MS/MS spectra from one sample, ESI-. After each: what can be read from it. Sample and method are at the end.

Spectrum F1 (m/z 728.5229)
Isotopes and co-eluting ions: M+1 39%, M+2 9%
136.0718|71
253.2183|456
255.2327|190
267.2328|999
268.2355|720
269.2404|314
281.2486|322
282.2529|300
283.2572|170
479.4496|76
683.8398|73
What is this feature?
Likely formula C40H76NO8P ([M-H]-, ion C40H75NO8P-). Class: Glycerophospholipids. Elutes at 744 s. CE 30.
Fragment ions: 281.2486 = C18H33O2- | 267.2328 = C17H31O2- | 255.2327 = C16H31O2-

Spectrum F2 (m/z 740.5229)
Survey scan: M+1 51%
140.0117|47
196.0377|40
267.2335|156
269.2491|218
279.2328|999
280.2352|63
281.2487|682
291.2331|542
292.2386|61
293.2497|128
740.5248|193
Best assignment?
[M-H]- of PE 18:1_18:2, C41H76NO8P (rule-based lipid annotation). Chain lengths come from the fragments; sn-positions and double-bond positions are open. Elutes at 745 s. CE 30.
Fragment ions: 740.5248 = precursor | 291.2331 = C19H31O2- | 281.2487 = C18H33O2- | 279.2328 = C18H31O2- | 269.2491 = C17H33O2- | 267.2335 = C17H31O2- | 196.0377 = C5H11NO5P- | 140.0117 = C2H7NO4P-

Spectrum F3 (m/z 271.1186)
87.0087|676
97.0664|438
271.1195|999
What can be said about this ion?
Composition C13H19O6-; not identified further. Elutes at 745 s. CE 30.
Fragment ions: 271.1195 = precursor | 97.0664 = C6H9O- (loss of C7H10O5) | 87.0087 = C3H3O3- (loss of C10H16O3)

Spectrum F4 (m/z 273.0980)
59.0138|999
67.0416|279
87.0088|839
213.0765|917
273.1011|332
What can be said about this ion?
Composition C12H17O7-; not identified further. Elutes at 745 s. CE 30.
Fragment ions: 273.1011 = precursor | 213.0765 = C10H13O5- (loss of C2H4O2) | 87.0088 = C3H3O3- (loss of C9H14O4) | 59.0138 = C2H3O2-

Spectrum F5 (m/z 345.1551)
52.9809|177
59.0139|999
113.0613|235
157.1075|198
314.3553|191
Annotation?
Composition C16H25O8-; not identified further. Elutes at 745 s. CE 30.
Fragment ions: 113.0613 = C6H9O2- | 59.0139 = C2H3O2-

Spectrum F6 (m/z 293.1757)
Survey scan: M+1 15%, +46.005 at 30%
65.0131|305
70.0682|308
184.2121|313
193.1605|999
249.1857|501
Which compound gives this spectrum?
Composition C17H25O4-; not identified further. Elutes at 745 s. CE 30.
Fragment ions: 249.1857 = C16H25O2- (loss of CO2) | 193.1605 = C13H21O- (loss of C4H4O3)

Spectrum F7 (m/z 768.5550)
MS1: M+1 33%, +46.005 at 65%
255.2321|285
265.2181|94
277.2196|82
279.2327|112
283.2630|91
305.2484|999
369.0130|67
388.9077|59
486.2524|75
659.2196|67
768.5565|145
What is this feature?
Likely formula C43H80NO8P ([M-H]-, ion C43H79NO8P-). Elutes at 745 s. CE 30.
Fragment ions: 768.5565 = precursor | 305.2484 = C20H33O2- | 279.2327 = C18H31O2- | 265.2181 = C17H29O2- | 255.2321 = C16H31O2-
Structure candidates for C43H80NO8P [M-H]-, most likely first: PE-NMe2(16:0/20:3(5Z,8Z,11Z)), CCCCCCCCC=CCC=CCC=CCCCC(=O)OC(COC(=O)CCCCCCCCCCCCCCC)COP(=O)(O)OCCN(C)C 28% | PE-NMe2(20:3(8Z,11Z,14Z)/16:0), CCCCCC=CCC=CCC=CCCCCCCC(=O)OCC(COP(=O)(O)OCCN(C)C)OC(=O)CCCCCCCCCCCCCCC 12% | PE-NMe2(18:3(6Z,9Z,12Z)/18:0), CCCCCC=CCC=CCC=CCCCCC(=O)OCC(COP(=O)(O)OCCN(C)C)OC(=O)CCCCCCCCCCCCCCCCC 4% | something else 56%

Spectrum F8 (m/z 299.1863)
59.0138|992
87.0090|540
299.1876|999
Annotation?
Composition C16H27O5-; not identified further. Elutes at 745 s. CE 30.
Fragment ions: 299.1876 = precursor | 87.0090 = C3H3O3- | 59.0138 = C2H3O2-

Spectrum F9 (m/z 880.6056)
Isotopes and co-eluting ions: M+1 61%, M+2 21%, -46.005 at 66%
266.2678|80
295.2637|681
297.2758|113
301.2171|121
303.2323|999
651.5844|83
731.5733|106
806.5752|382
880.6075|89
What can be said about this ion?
Composition C49H87NO10P-; not identified further. Class: Glycerophospholipids. Elutes at 745 s. CE 30.
Fragment ions: 880.6075 = precursor | 731.5733 = C45H80O5P- (loss of C4H7NO5) | 651.5844 = C41H80O3P- | 303.2323 = C20H31O2- | 301.2171 = C20H29O2- | 295.2637 = C19H35O2-

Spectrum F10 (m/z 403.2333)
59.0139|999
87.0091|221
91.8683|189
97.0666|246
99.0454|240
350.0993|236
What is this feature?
Composition C20H35O8-; not identified further. Elutes at 745 s. CE 30.
Fragment ions: 99.0454 = C5H7O2- | 97.0666 = C6H9O- | 87.0091 = C3H3O3- | 59.0139 = C2H3O2-

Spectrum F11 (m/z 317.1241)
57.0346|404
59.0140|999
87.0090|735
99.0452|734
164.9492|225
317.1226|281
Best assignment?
Composition C14H21O8-; not identified further. Elutes at 746 s. CE 30.
Fragment ions: 317.1226 = precursor | 99.0452 = C5H7O2- | 87.0090 = C3H3O3- | 59.0140 = C2H3O2- | 57.0346 = C3H5O-

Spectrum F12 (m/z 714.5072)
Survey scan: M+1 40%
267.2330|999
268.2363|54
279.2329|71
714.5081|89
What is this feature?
[M-H]- of PE 17:1_17:1, C39H74NO8P (rule-based lipid annotation). Double-bond positions are not determined. Elutes at 746 s. CE 30.
Fragment ions: 714.5081 = precursor | 279.2329 = C18H31O2- | 267.2330 = C17H31O2-

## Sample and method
Source: Caenorhabditis elegans
Acquired on: Thermo Orbitrap ID-X Tribrid
Preparation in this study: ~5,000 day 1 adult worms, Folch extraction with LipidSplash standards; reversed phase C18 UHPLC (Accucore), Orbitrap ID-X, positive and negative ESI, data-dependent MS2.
Method: negative mode lipidomics, C18
Time: day 1 adult
Material: whole worms (day 1 adults)
Genotype: wild type
Medium: NGM plates with OP50, 51 mM NaCl
Dataset: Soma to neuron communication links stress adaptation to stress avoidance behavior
